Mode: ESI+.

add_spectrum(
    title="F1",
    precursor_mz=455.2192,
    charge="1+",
    data=[(413.2734, 4), (279.1753, 41, "C20H23O+"), (178.0611, 14), (177.0575, 100, "C13H7N+•"), (145.0306, 21), (115.0765, 5, "C6H11O2+")]
)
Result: Likely formula C25H30N2O6 ([M+H]+, ion C25H31N2O6+). Class: Cinnamic acids and derivatives. (p = 0.99). It comes off at 3.3 min.
Chance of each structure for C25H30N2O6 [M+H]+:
COc1cc(C=CC(=O)NCCCCCNC(=O)C=Cc2ccc(O)c(OC)c2)ccc1O (in silico) 0.21
none of these 0.79

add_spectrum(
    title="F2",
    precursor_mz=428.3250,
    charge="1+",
    data=[(219.1625, 5), (177.1132, 5, "C8H17O4+"), (162.1225, 5), (161.1175, 31, "C8H17O3+"), (133.0875, 12), (117.0923, 5, "C6H13O2+"), (103.0754, 100, "C5H11O2+"), (101.0607, 5, "C5H9O2+"), (89.0606, 17, "C4H9O2+")]
)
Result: Likely formula C20H42O8 ([M+NH4]+, ion C20H46NO8+). Class: Glycerolipids. (p = 0.95). It comes off at 3.3 min.

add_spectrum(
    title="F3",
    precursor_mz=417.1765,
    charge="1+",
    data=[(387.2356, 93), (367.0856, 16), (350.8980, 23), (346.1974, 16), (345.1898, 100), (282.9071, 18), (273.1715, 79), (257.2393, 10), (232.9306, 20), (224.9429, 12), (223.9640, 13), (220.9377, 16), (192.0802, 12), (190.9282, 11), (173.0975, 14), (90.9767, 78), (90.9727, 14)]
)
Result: Unknown. It comes off at 3.3 min.

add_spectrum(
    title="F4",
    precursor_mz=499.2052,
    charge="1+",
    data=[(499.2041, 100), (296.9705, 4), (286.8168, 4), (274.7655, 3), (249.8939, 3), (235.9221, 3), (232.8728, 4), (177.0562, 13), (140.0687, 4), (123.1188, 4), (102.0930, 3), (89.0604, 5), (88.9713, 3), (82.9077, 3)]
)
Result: Unassigned. It comes off at 3.3 min.

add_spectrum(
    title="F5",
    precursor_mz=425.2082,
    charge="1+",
    data=[(279.1710, 17, "C15H23N2O3+"), (250.9434, 15), (249.1601, 31, "C14H21N2O2+"), (232.9289, 18), (229.1246, 5), (220.9368, 9), (178.0603, 14), (177.0547, 100, "C10H9O3+"), (161.1188, 4), (147.0444, 31, "C9H7O2+"), (145.0302, 22), (131.0714, 9, "C6H11O3+"), (103.0754, 18, "C5H11O2+"), (90.9777, 11), (86.0971, 5, "C5H12N+")]
)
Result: Likely formula C24H28N2O5 ([M+H]+, ion C24H29N2O5+). Class: Cinnamic acids and derivatives. (p = 0.95). It comes off at 3.3 min.
Chance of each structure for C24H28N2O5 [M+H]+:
COc1cc(C=CC(=O)NCCCCCNC(=O)C=Cc2ccc(O)cc2)ccc1O (in silico) 0.22
none of these 0.78

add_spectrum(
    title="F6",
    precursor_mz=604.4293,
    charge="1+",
    data=[(221.1419, 11, "C13H19NO2+•"), (177.1146, 6), (133.0860, 100, "C6H13O3+"), (89.0598, 89, "C4H9O2+"), (87.0451, 10, "C4H7O2+")]
)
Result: Likely formula C28H58O12 ([M+NH4]+, ion C28H62NO12+). Class: Organooxygen compounds. (p = 0.91). It comes off at 3.5 min.
Chance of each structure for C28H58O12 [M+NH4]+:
CC(CO)OCC(C)OCC(C)OCC(C)OCC(C)OCC(C)OCCOCCOCCOCCOCCO (in silico) 0.09
CC(O)COC(C)COC(C)COC(C)COC(C)COC(C)COCCOCCOCCOCCOCCO (in silico) 0.04
none of these 0.87

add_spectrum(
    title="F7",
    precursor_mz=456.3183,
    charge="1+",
    data=[(447.3557, 16), (320.8861, 4), (209.1366, 6), (175.1350, 8), (140.0693, 5), (132.0749, 7), (131.0703, 100, "C6H11O3+"), (117.0925, 24), (115.0754, 33, "C6H11O2+"), (103.0763, 13, "C5H11O2+"), (89.0604, 8, "C4H9O2+")]
)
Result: Likely formula C21H42O9 ([M+NH4]+, ion C21H46NO9+). Class: Organooxygen compounds. (p = 0.95). It comes off at 3.5 min.
Chance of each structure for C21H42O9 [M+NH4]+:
CC(O)COC(C)COC(C)COC(C)COC(C)COC(C)COC(C)C(=O)O (in silico) 0.19
CC(O)COC(C)COC(C)COC(C)COC(C)COC(C)COCCC(=O)O 0.08
none of these 0.73

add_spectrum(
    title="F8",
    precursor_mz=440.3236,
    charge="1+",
    data=[(425.3188, 5), (233.1752, 12, "C12H25O4+"), (231.1629, 9), (175.1330, 35, "C9H19O3+"), (173.1172, 11, "C9H17O3+"), (131.0700, 9, "C6H11O3+"), (118.0958, 5), (117.0911, 93, "C6H13O2+"), (116.0801, 8), (115.0754, 100, "C6H11O2+"), (101.0969, 5, "C6H13O+"), (99.0811, 4, "C6H11O+"), (97.0648, 15, "C6H9O+")]
)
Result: Likely formula C21H42O8 ([M+NH4]+, ion C21H46NO8+). Class: Organooxygen compounds. (p = 0.96). It comes off at 3.6 min.
Chance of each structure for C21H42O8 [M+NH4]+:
CC(O)COC(C)COC(C)COC(C)COC(C)COC(C)COCC1CO1 (in silico) 0.13
none of these 0.87

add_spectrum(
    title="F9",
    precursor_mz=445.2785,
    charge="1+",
    data=[(445.2774, 100, "C21H42NaO8+ (precursor)"), (303.9803, 1), (121.1018, 1, "C9H13+"), (119.0862, 1, "C9H11+"), (93.0702, 1, "C7H9+"), (81.0702, 1, "C6H9+"), (77.9987, 1)]
)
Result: Likely formula C21H42O8 ([M+Na]+, ion C21H42NaO8+). Class: Organooxygen compounds. This ion alone may not settle the call. (p = 0.92). It comes off at 3.6 min.

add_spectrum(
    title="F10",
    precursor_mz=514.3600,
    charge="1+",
    data=[(447.3549, 5), (189.1151, 4), (175.1351, 5), (132.0755, 6), (131.0704, 100, "C6H11O3+"), (117.0911, 12, "C6H13O2+"), (115.0755, 9, "C6H11O2+"), (103.0754, 12, "C5H11O2+")]
)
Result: Likely formula C24H48O10 ([M+NH4]+, ion C24H52NO10+). Class: Organooxygen compounds. (p = 0.97). It comes off at 3.9 min.
Chance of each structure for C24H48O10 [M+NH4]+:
CC(O)COC(C)COC(C)COC(C)COC(C)COC(C)COC(C)COC(C)C(=O)O (in silico) 0.13
CC(O)COC(C)COC(C)COC(C)COC(C)COC(C)COC(C)COCCC(=O)O 0.10
CC(O)COC(C)COC(C)COC(C)C(=O)OC(C)COC(C)COC(C)COC(C)CO 0.04
none of these 0.73

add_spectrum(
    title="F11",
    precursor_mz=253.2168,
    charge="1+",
    data=[(253.2164, 48, "C16H29O2+ (precursor)"), (235.2060, 61, "C16H27O+ (loss of H2O)"), (217.1953, 83, "C16H25+ (loss of 2 H2O)"), (161.1328, 45), (147.1170, 40), (135.1169, 67, "C10H15+"), (133.1012, 51, "C10H13+"), (123.1167, 38, "C9H15+"), (121.1011, 72, "C9H13+"), (119.0855, 38, "C9H11+"), (111.1168, 53, "C8H15+"), (109.1014, 56, "C8H13+"), (107.0854, 41, "C8H11+"), (97.1013, 100, "C7H13+"), (95.0855, 96, "C7H11+"), (93.0699, 41, "C7H9+"), (83.0857, 90, "C6H11+"), (81.0701, 79, "C6H9+")]
)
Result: Ion formula C16H29O2+; adduct and structure open. Class: Fatty Acyls. (p = 1.00). It comes off at 3.9 min.

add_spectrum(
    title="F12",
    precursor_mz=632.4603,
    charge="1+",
    data=[(191.1279, 15, "C9H19O4+"), (134.0908, 7), (133.0860, 100, "C6H13O3+"), (117.0924, 5), (103.0763, 4, "C5H11O2+"), (89.0598, 56, "C4H9O2+"), (87.0449, 5, "C4H7O2+")]
)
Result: Likely formula C30H62O12 ([M+NH4]+, ion C30H66NO12+). Class: Organooxygen compounds. (p = 0.90). It comes off at 4.0 min.
Chance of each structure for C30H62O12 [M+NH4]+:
CC(CO)OCC(C)OCC(C)OCC(C)OCC(C)OCC(C)OCC(C)OCC(C)OCCOCCOCCO (in silico) 0.10
none of these 0.90

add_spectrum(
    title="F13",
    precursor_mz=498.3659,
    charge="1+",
    data=[(447.3453, 14), (233.1755, 13, "C12H25O4+"), (175.1329, 46, "C9H19O3+"), (131.0718, 7), (118.0960, 6), (117.0911, 100, "C6H13O2+"), (116.0802, 6), (115.0755, 84, "C6H11O2+"), (101.0973, 6, "C6H13O+"), (97.0649, 18, "C6H9O+")]
)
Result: Likely formula C24H48O9 ([M+NH4]+, ion C24H52NO9+). (p = 0.91). It comes off at 4.0 min.

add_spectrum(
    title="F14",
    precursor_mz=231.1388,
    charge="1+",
    data=[(231.1381, 100, "C15H19O2+ (precursor)"), (213.1275, 20, "C15H17O+ (loss of H2O)"), (185.1324, 30, "C14H17+ (loss of CH2O2)"), (159.1171, 17, "C12H15+ (loss of C3H4O2)"), (157.1014, 14, "C12H13+ (loss of C3H6O2)"), (149.0598, 23, "C9H9O2+ (loss of C6H10)"), (145.1012, 14, "C11H13+ (loss of C4H6O2)"), (143.0856, 18, "C11H11+ (loss of C4H8O2)"), (131.0856, 15, "C10H11+"), (129.0715, 10), (117.0711, 11, "C9H9+"), (109.1023, 10, "C8H13+"), (107.0857, 13, "C8H11+"), (105.0701, 18, "C8H9+"), (95.0857, 13, "C7H11+"), (93.0701, 15, "C7H9+"), (91.0543, 19, "C7H7+"), (79.0551, 9, "C6H7+")]
)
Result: Ion formula C15H19O2+; adduct and structure open. (p = 1.00). It comes off at 4.0 min.

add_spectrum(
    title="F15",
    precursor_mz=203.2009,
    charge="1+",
    data=[(163.0017, 5), (162.0082, 22), (147.1181, 5), (139.9823, 76), (133.1025, 5), (131.9759, 17), (113.9650, 27), (111.1170, 38, "C8H15+ (loss of C4H12O2)"), (98.1053, 5), (97.1012, 100, "C7H13+"), (85.1019, 7, "C6H13+"), (84.9606, 27), (83.0856, 76, "C6H11+")]
)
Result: Likely formula C12H26O2 ([M+H]+, ion C12H27O2+). Class: Fatty Acyls. (p = 0.99). It comes off at 4.1 min.

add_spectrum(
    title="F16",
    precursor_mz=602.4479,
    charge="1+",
    data=[(447.3560, 9), (219.1610, 5), (175.1350, 4), (161.1173, 49, "C8H17O3+"), (117.0924, 18), (103.0755, 100, "C5H11O2+"), (101.0608, 10, "C5H9O2+"), (89.0609, 10, "C4H9O2+"), (87.0446, 5, "C4H7O2+")]
)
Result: Likely formula C29H60O11 ([M+NH4]+, ion C29H64NO11+). Class: Organooxygen compounds. (p = 0.96). It comes off at 4.2 min.
Chance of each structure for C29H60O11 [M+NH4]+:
CC(O)COC(C)COC(C)COC(C)COC(C)COC(C)COC(C)COC(C)COC(C)COCCO (in silico) 0.12
CCOCC(O)COC(C)COC(C)COC(C)COC(C)COC(C)COC(C)COC(C)COC(C)CO 0.05
CC(CO)OCC(C)OCC(C)OCC(C)OCC(C)OCC(C)OCC(C)OCC(C)OCC(C)OCCO (in silico) 0.04
none of these 0.79

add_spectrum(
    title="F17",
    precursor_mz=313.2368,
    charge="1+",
    data=[(295.2261, 63), (278.2241, 29, "C18H30O2+•"), (277.2159, 100, "C18H29O2+ (loss of 2 H2O)"), (259.2053, 38, "C18H27O+ (loss of 3 H2O)"), (139.1116, 37, "C9H15O+"), (137.0961, 34, "C9H13O+"), (135.1169, 75, "C10H15+"), (133.1012, 33, "C10H13+"), (125.0963, 37), (121.1012, 100, "C9H13+"), (119.0855, 34, "C9H11+"), (109.1012, 57, "C8H13+"), (107.0856, 56, "C8H11+"), (97.1013, 36, "C7H13+"), (95.0856, 66, "C7H11+"), (93.0699, 56, "C7H9+"), (81.0700, 71, "C6H9+"), (79.0545, 31, "C6H7+")]
)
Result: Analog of 8-hydroxy-8-(3-octyloxiran-2-yl)octanoic acid (CCCCCCCCC1OC1C(O)CCCCCCC(=O)O); mass difference -2.0157, -H2. 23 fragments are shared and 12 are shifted. Ion C18H33O4+, neutral C18H32O4. Likely change: two fewer hydrogens (one more ring or double bond). The scaffold is a hypothesis. It comes off at 4.4 min.

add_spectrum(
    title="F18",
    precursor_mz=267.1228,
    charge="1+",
    data=[(227.0838, 8), (220.9073, 6), (147.0674, 10), (136.0636, 11), (129.0562, 12), (122.0691, 9), (121.1022, 5, "C9H13+"), (121.0649, 100, "C8H9O+"), (111.0452, 11, "C6H7O2+"), (109.1020, 5, "C8H13+"), (105.0709, 10, "C8H9+"), (95.0862, 5, "C7H11+"), (93.0701, 33, "C7H9+"), (87.0450, 14, "C4H7O2+"), (85.0293, 13, "C4H5O2+"), (83.0501, 10, "C5H7O+"), (81.0341, 8, "C5H5O+"), (80.9488, 10)]
)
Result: Ion formula C14H19O5+; adduct and structure open. (p = 0.99). It comes off at 4.4 min.

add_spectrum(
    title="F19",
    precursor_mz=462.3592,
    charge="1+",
    data=[(462.3579, 100, "C28H48NO4+ (precursor)"), (425.2930, 3), (365.3108, 3), (363.2733, 12), (362.2690, 45, "C22H36NO3+"), (347.2990, 3), (322.2412, 3), (266.1797, 10), (219.1780, 22), (210.1152, 7), (133.0875, 8), (133.0660, 4, "C9H9O+"), (123.1180, 3, "C9H15+"), (121.1024, 3, "C9H13+"), (102.0924, 12, "C5H12NO+"), (95.0863, 3, "C7H11+"), (89.0606, 9), (81.0704, 3, "C6H9+")]
)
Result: Likely formula C28H47NO4 ([M+H]+, ion C28H48NO4+). (p = 0.95). It comes off at 4.5 min.
Chance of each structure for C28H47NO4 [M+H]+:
CC(C)(C)c1cc(CCC(=O)OCCN2C(C)(C)CC(O)CC2(C)C)cc(C(C)(C)C)c1O (in silico) 0.18
CC(C)(C)c1cc(CCC(=O)OC2CC(C)(C)N(CCO)C(C)(C)C2)cc(C(C)(C)C)c1O 0.06
CCCCc1cc(CCC(=O)OCCN2C(C)(C)CC(O)CC2(C)C)cc(CCCC)c1O 0.05
none of these 0.71

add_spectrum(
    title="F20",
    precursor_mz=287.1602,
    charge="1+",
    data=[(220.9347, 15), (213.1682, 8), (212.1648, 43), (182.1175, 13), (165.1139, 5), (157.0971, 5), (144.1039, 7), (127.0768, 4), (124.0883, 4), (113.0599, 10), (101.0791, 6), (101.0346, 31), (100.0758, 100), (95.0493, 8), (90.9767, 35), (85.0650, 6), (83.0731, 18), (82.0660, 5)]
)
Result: Unknown. It comes off at 4.7 min.

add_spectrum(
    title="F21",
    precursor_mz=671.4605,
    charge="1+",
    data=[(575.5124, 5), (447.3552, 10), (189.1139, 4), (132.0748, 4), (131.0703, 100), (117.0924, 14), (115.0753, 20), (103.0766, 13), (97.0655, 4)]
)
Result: Not annotated. It comes off at 4.8 min.

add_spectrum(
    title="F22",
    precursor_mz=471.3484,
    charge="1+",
    data=[(407.3312, 30, "C29H43O+ (loss of CH2O2 + H2O)"), (206.1622, 16), (205.1589, 100, "C14H21O+"), (202.1672, 17), (201.1638, 94, "C15H21+"), (189.1640, 35, "C14H21+"), (187.1482, 40, "C14H19+"), (177.1639, 26, "C13H21+"), (175.1482, 24, "C13H19+"), (173.1327, 16, "C13H17+"), (159.1169, 18, "C12H15+"), (147.1169, 30, "C11H15+"), (145.1013, 19, "C11H13+"), (133.1013, 18, "C10H13+"), (121.1012, 18, "C9H13+"), (119.0856, 24, "C9H11+"), (107.0856, 19, "C8H11+"), (95.0856, 18, "C7H11+")]
)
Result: Ion formula C30H47O4+; adduct and structure open. Class: Prenol lipids. (p = 1.00). It comes off at 4.8 min.
Chance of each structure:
euscaphic acid, CC1CCC2(C(=O)O)CCC3(C)C(=CCC4C5(C)CC(O)C(O)C(C)(C)C5CCC43C)C2C1(C)O as [M+H-H2O]+ 0.30
Goreishic acid I, CC1=C2C3=CCC4C5(C)CC(O)C(O)C(C)(C)C5CCC4(C)C3(C)CCC2(C(=O)O)CCC1C as [M+H]+ 0.04
3-Oxopomolic acid, CC1CCC2(C(=O)O)CCC3(C)C(=CCC4C5(C)CCC(=O)C(C)(C)C5CCC43C)C2C1(C)O as [M+H]+ 0.03
none of these 0.63

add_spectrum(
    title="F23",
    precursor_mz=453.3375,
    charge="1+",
    data=[(407.3317, 33, "C29H43O+ (loss of CH2O2)"), (205.1588, 100, "C14H21O+"), (203.1799, 19, "C15H23+"), (201.1638, 82, "C15H21+"), (189.1638, 59, "C14H21+"), (187.1482, 41, "C14H19+"), (177.1640, 24, "C13H21+"), (175.1484, 23, "C13H19+"), (173.1328, 20, "C13H17+"), (159.1169, 26, "C12H15+"), (147.1171, 20, "C11H15+"), (145.1013, 33, "C11H13+"), (135.1168, 16, "C10H15+"), (133.1013, 25, "C10H13+"), (121.1011, 24, "C9H13+"), (119.0855, 32, "C9H11+"), (107.0856, 21, "C8H11+"), (95.0856, 24, "C7H11+")]
)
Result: Ion formula C30H45O3+; adduct and structure open. Class: Prenol lipids. (p = 1.00). It comes off at 4.8 min.

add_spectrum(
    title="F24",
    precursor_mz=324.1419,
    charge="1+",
    data=[(324.1415, 32, "C14H23NNaO6+ (precursor)"), (278.1437, 13), (277.1407, 71), (155.0315, 100, "C5H8NaO4+"), (124.1217, 6), (123.1169, 56, "C9H15+"), (115.0389, 11, "C5H7O3+"), (109.1024, 6, "C8H13+"), (95.0866, 8, "C7H11+"), (81.0708, 21, "C6H9+")]
)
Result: Likely formula C14H23NO6 ([M+Na]+, ion C14H23NNaO6+). Class: Fatty Acyls. (p = 0.96). It comes off at 4.9 min.

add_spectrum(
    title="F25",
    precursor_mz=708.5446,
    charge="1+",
    data=[(708.5410, 87, "C41H74NO8+ (precursor)"), (690.5353, 9, "C41H72NO7+ (loss of H2O)"), (597.4837, 14, "C39H65O4+"), (204.0864, 5, "C8H14NO5+"), (180.0866, 20, "C6H14NO5+"), (163.0797, 8), (162.0762, 100, "C6H12NO4+"), (146.0939, 7), (144.0656, 11, "C6H10NO3+"), (134.9818, 20), (133.0863, 5), (126.0551, 12, "C6H8NO2+"), (124.0811, 6), (109.1013, 5, "C8H13+"), (95.0856, 13, "C7H11+"), (89.0597, 5), (84.0445, 6, "C4H6NO+"), (81.0701, 8, "C6H9+")]
)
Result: Likely formula C41H73NO8 ([M+H]+, ion C41H74NO8+). Class: Prenol lipids. (p = 0.95). It comes off at 5.1 min.

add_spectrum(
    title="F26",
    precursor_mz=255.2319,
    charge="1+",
    data=[(237.2213, 42, "C16H29O+ (loss of H2O)"), (219.2109, 78, "C16H27+ (loss of 2 H2O)"), (163.1481, 46), (149.1325, 73), (139.1117, 39, "C9H15O+"), (135.1168, 85, "C10H15+"), (125.0961, 35, "C8H13O+"), (121.1012, 72, "C9H13+"), (111.0805, 31, "C7H11O+"), (109.1012, 48, "C8H13+"), (107.0855, 58, "C8H11+"), (97.1012, 85, "C7H13+"), (97.0648, 44, "C6H9O+"), (95.0855, 78, "C7H11+"), (93.0699, 52, "C7H9+"), (85.1013, 38, "C6H13+"), (83.0857, 100, "C6H11+"), (81.0700, 87, "C6H9+")]
)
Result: Ion formula C16H31O2+; adduct and structure open. Class: Fatty Acyls. (p = 1.00). It comes off at 5.1 min.

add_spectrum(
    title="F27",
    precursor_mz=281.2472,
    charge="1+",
    data=[(263.2366, 35, "C18H31O+ (loss of H2O)"), (245.2262, 43, "C18H29+ (loss of 2 H2O)"), (161.1325, 25), (149.1325, 28, "C11H17+"), (147.1168, 30, "C11H15+"), (135.1168, 29, "C10H15+"), (133.1011, 35, "C10H13+"), (123.1168, 26, "C9H15+"), (121.1011, 38, "C9H13+"), (119.0855, 26, "C9H11+"), (111.1168, 44, "C8H15+"), (109.1012, 45, "C8H13+"), (107.0855, 27, "C8H11+"), (97.1012, 100, "C7H13+"), (95.0855, 72, "C7H11+"), (93.0699, 26, "C7H9+"), (83.0856, 93, "C6H11+"), (81.0700, 65, "C6H9+")]
)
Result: Ion formula C18H33O2+; adduct and structure open. Class: Fatty Acyls. (p = 1.00). It comes off at 5.2 min.

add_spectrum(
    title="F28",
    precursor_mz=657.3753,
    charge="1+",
    data=[(657.3762, 100, "C39H54NaO7+ (precursor)"), (493.3373, 6), (447.3459, 8), (190.1232, 6), (187.0366, 17, "C9H8NaO3+"), (177.1121, 15), (175.1352, 9), (168.1093, 8), (146.0939, 9), (133.0859, 26), (124.0807, 18), (117.0910, 34, "C6H13O2+"), (115.0754, 11, "C6H11O2+"), (102.0675, 22), (95.0855, 7, "C7H11+"), (89.0598, 33), (87.0441, 15, "C4H7O2+"), (80.0546, 15)]
)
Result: Likely formula C39H54O7 ([M+Na]+, ion C39H54NaO7+). (p = 0.93). It comes off at 5.2 min.

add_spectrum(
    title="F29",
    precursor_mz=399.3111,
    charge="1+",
    data=[(381.3069, 26), (343.2841, 80), (307.2624, 29, "C20H35O2+ (loss of C3H8O3)"), (279.2671, 19), (149.1326, 31, "C11H17+"), (139.1117, 22, "C9H15O+"), (135.1168, 51, "C10H15+"), (125.0960, 20, "C8H13O+"), (123.1166, 37, "C9H15+"), (121.1011, 53, "C9H13+"), (109.1012, 60, "C8H13+"), (107.0856, 39, "C8H11+"), (97.1013, 41, "C7H13+"), (95.0856, 100, "C7H11+"), (93.0699, 32, "C7H9+"), (85.1012, 30, "C6H13+"), (83.0857, 53, "C6H11+"), (81.0700, 78, "C6H9+")]
)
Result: Level 3: related to MG 18:2, with +C2H4O (+44.0262 Da). 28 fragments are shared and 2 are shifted. Ion C23H43O5+, neutral C23H42O5. The scaffold is a hypothesis. It comes off at 5.4 min.

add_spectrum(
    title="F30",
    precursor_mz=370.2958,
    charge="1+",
    data=[(228.1312, 12), (227.1280, 100, "C12H19O4+"), (182.1176, 33, "C10H16NO2+"), (166.0941, 8), (165.0911, 64, "C10H13O2+"), (155.1068, 15, "C9H15O2+"), (139.0753, 10, "C8H11O2+"), (133.0860, 24), (123.1168, 7, "C9H15+"), (121.0648, 81, "C8H9O+"), (109.1012, 15, "C8H13+"), (97.1012, 7, "C7H13+"), (95.0856, 18, "C7H11+"), (93.0699, 15, "C7H9+"), (89.0598, 38), (85.1013, 27, "C6H13+"), (83.0857, 8, "C6H11+"), (81.0700, 13, "C6H9+")]
)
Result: Ion formula C21H40NO4+; adduct and structure open. Class: Phenol ethers. (p = 1.00). It comes off at 5.4 min.

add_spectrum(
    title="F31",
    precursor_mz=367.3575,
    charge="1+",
    data=[(349.3462, 39, "C24H45O+ (loss of H2O)"), (331.3352, 53, "C24H43+ (loss of 2 H2O)"), (163.1483, 44, "C12H19+"), (153.1276, 40, "C10H17O+"), (149.1324, 72, "C11H17+"), (139.1117, 40, "C9H15O+"), (135.1169, 79, "C10H15+"), (121.1012, 72, "C9H13+"), (111.1168, 48, "C8H15+"), (109.1012, 67, "C8H13+"), (107.0855, 54, "C8H11+"), (97.1012, 91, "C7H13+"), (97.0648, 41, "C6H9O+"), (95.0855, 91, "C7H11+"), (93.0700, 41, "C7H9+"), (85.1013, 98, "C6H13+"), (83.0857, 100, "C6H11+"), (81.0701, 93, "C6H9+")]
)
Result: Ion formula C24H47O2+; adduct and structure open. Class: Fatty Acyls. (p = 0.99). It comes off at 6.0 min.

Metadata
Organism: Zea mays
MS platform: Q-Exactive
Preparation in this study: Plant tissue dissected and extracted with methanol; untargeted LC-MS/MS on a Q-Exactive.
Extract: methanol
Material: corn plant tissue
Treatment: untreated control
Study: Corn-Bacillus Interaction V
Tags: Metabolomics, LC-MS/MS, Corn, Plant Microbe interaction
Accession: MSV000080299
